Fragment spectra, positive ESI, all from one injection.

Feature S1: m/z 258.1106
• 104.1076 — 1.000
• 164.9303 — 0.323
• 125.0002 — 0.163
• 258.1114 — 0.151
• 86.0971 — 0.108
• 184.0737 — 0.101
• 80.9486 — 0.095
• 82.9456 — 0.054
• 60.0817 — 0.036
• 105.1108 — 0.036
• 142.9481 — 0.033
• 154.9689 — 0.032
The ion is C8H21NO6P+. Likely class: Glycerophospholipids. Confidence 1.00. Elutes at 0.7 min.
Peak formulas, by exact mass: 86.0971 C5H12N+ (loss of C3H9O6P); 104.1076 C5H14NO+ (loss of C3H7O5P); 125.0002 C2H6O4P+ (loss of C6H15NO2); 184.0737 C5H15NO4P+ (loss of C3H6O2); 258.1114 C8H21NO6P+ precursor

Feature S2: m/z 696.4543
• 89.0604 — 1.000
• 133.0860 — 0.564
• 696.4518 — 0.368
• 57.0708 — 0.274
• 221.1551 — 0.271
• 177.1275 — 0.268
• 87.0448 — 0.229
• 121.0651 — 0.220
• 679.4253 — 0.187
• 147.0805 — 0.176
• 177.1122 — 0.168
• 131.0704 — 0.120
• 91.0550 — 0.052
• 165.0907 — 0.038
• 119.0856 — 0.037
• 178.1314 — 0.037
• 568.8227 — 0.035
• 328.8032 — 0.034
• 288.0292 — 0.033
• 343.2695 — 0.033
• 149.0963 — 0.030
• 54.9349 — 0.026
C34H66NO13+; most likely C34H62O13 as [M+NH4]+. No structure assigned. Likely class: Benzene and substituted derivatives. Confidence 0.96. Elutes at 0.9 min.
Peak formulas, by exact mass: 57.0708 C4H9+; 87.0448 C4H7O2+; 89.0604 C4H9O2+; 91.0550 C7H7+; 121.0651 C8H9O+; 131.0704 C6H11O3+; 133.0860 C6H13O3+; 147.0805 C10H11O+; 177.1122 C8H17O4+; 177.1275 C12H17O+; 221.1551 C14H21O2+; 696.4518 C34H66NO13+ precursor
Structure candidates for C34H62O13 [M+NH4]+, most likely first: CC(C)(C)c1ccc(OCCOCCOCCOCCOCCOCCOCCOCCOCCOCCOCCOCCO)cc1 (in silico), p=0.19; Cc1ccc(C(C)C)c(OCCOCCOCCOCCOCCOCCOCCOCCOCCOCCOCCOCCO)c1, p=0.04; other, p=0.77

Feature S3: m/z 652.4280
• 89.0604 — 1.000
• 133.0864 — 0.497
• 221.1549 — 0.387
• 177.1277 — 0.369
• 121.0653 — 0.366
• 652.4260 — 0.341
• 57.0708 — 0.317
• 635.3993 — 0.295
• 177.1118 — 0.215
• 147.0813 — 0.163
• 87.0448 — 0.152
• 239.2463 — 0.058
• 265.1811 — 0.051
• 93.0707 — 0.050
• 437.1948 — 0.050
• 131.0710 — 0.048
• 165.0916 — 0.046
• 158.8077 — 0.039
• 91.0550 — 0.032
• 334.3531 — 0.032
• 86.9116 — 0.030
C32H62NO12+; most likely C32H58O12 as [M+NH4]+. No structure assigned. Likely class: Benzene and substituted derivatives. Confidence 0.97. Elutes at 0.9 min.
Peak formulas, by exact mass: 57.0708 C4H9+; 87.0448 C4H7O2+; 89.0604 C4H9O2+; 93.0707 C7H9+; 121.0653 C8H9O+; 131.0710 C6H11O3+; 133.0864 C6H13O3+; 147.0813 C10H11O+; 165.0916 C10H13O2+; 177.1277 C12H17O+; 221.1549 C14H21O2+; 265.1811 C16H25O3+; 652.4260 C32H62NO12+ precursor
Structure candidates for C32H58O12 [M+NH4]+, most likely first: CC(C)(C)c1ccc(OCCOCCOCCOCCOCCOCCOCCOCCOCCOCCOCCO)cc1 (in silico), p=0.22; other, p=0.78

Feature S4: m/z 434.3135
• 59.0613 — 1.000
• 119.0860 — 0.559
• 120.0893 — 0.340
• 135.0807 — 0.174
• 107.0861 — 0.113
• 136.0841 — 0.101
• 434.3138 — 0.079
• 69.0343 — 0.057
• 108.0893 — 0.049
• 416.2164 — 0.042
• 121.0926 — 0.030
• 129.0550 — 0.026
The ion is C23H40N5O3+. Another ion of the same compound would help confirm this. Confidence 0.92. Elutes at 0.9 min.
Peak formulas, by exact mass: 59.0613 C2H7N2+; 69.0343 C4H5O+; 107.0861 C8H11+; 119.0860 C9H11+; 135.0807 C9H11O+; 434.3138 C23H40N5O3+ precursor

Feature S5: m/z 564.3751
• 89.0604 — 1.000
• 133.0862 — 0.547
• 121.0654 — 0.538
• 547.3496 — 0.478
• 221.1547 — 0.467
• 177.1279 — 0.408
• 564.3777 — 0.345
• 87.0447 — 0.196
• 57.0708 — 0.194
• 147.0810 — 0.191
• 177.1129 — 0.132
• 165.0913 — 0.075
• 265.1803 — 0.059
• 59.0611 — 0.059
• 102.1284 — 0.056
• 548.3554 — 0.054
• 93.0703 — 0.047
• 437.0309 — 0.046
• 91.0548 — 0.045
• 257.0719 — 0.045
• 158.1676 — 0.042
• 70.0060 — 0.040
C28H54NO10+; most likely C28H50O10 as [M+NH4]+. No structure assigned. Likely class: Benzene and substituted derivatives. Confidence 0.96. Elutes at 0.9 min.
Peak formulas, by exact mass: 57.0708 C4H9+; 87.0447 C4H7O2+; 89.0604 C4H9O2+; 91.0548 C7H7+; 93.0703 C7H9+; 121.0654 C8H9O+; 133.0862 C6H13O3+; 147.0810 C10H11O+; 165.0913 C10H13O2+; 177.1129 C8H17O4+; 177.1279 C12H17O+; 221.1547 C14H21O2+; 265.1803 C16H25O3+; 547.3496 C28H51O10+ (loss of NH3); 564.3777 C28H54NO10+ precursor
Structure candidates for C28H50O10 [M+NH4]+, most likely first: CC(C)(C)c1ccc(OCCOCCOCCOCCOCCOCCOCCOCCOCCO)cc1 (in silico), p=0.14; other, p=0.86

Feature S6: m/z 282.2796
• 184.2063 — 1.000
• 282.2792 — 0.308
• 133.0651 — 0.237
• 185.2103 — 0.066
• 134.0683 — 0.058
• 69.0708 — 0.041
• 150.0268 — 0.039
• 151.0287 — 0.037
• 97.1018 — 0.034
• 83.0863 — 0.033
The ion is C18H36NO+. May be an in-source fragment. Confidence 0.99. Elutes at 1.1 min.
Peak formulas, by exact mass: 69.0708 C5H9+; 184.2063 C12H26N+ (loss of C6H10O); 282.2792 C18H36NO+ precursor

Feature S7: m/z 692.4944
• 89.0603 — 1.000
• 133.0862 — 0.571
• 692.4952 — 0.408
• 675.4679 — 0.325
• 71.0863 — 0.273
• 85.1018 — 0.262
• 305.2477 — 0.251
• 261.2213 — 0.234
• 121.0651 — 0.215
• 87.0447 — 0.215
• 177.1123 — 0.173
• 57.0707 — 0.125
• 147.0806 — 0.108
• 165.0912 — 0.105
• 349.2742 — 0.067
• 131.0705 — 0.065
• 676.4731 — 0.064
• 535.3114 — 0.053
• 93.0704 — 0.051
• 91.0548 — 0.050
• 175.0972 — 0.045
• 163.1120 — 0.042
C36H70NO11+; most likely C36H66O11 as [M+NH4]+. No structure assigned. Confidence 0.98. Elutes at 1.5 min.
Peak formulas, by exact mass: 57.0707 C4H9+; 71.0863 C5H11+; 85.1018 C6H13+; 87.0447 C4H7O2+; 89.0603 C4H9O2+; 91.0548 C7H7+; 93.0704 C7H9+; 121.0651 C8H9O+; 131.0705 C6H11O3+; 133.0862 C6H13O3+; 147.0806 C10H11O+; 163.1120 C11H15O+; 165.0912 C10H13O2+; 175.0972 C8H15O4+; 177.1123 C8H17O4+; 349.2742 C22H37O3+; 692.4952 C36H70NO11+ precursor
Structure candidates for C36H66O11 [M+NH4]+, most likely first: CCCCCCCCCCc1ccc(OCCOCCOCCOCCOCCOCCOCCOCCOCCOCCO)cc1 (in silico), p=0.11; CCCCCCCCCCc1ccccc1OCCOCCOCCOCCOCCOCCOCCOCCOCCOCCO, p=0.03; other, p=0.86

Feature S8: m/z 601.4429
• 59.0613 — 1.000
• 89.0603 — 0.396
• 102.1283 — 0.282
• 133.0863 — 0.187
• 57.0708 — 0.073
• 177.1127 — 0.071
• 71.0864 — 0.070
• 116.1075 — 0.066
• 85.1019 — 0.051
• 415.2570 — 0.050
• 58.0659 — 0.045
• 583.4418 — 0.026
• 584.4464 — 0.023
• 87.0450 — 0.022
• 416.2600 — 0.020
The ion is C32H61N2O8+. Another ion of the same compound would help confirm this. Confidence 0.93. Elutes at 1.6 min.
Peak formulas, by exact mass: 57.0708 C4H9+; 58.0659 C3H8N+; 59.0613 C2H7N2+; 71.0864 C5H11+; 85.1019 C6H13+; 102.1283 C6H16N+; 116.1075 C6H14NO+

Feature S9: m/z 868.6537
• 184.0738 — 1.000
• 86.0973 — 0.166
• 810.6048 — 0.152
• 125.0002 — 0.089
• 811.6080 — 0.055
No annotation. Elutes at 9.3 min.

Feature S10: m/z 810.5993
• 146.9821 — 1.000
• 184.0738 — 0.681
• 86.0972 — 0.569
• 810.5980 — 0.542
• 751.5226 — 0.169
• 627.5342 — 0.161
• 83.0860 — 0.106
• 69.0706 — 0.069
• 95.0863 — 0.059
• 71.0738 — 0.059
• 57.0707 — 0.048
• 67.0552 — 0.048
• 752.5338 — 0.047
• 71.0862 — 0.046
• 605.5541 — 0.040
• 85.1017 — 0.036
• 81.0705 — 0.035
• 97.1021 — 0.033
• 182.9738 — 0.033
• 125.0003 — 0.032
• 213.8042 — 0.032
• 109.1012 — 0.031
Formula only (level 4): C44H86NO8P, [M+Na]+. Elutes at 10.6 min.
Peak formulas, by exact mass: 57.0707 C4H9+; 67.0552 C5H7+; 69.0706 C5H9+; 71.0862 C5H11+; 83.0860 C6H11+; 86.0972 C5H12N+; 95.0863 C7H11+; 146.9821 C2H5NaO4P+; 627.5342 C39H72NaO4+ (loss of C5H14NO4P); 810.5980 C44H86NNaO8P+ precursor

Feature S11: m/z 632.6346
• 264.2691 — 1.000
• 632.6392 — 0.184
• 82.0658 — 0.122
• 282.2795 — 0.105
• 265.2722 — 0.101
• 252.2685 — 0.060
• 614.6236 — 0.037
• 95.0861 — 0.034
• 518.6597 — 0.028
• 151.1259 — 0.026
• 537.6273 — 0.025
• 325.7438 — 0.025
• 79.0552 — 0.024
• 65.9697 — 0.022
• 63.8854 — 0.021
Lipid: Cer 18:1;O2/24:0 (C42H83NO3, [M+H-H2O]+). Elutes at 12.0 min.
Peak formulas, by exact mass: 82.0658 C5H8N+; 264.2691 C18H34N+; 282.2795 C18H36NO+; 632.6392 C42H82NO2+ precursor

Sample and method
Organism or sample type: Homo sapiens
Extract: chloroform/methanol (2:1)
Method: positive mode (ESI+)
Material: plasma
Dataset: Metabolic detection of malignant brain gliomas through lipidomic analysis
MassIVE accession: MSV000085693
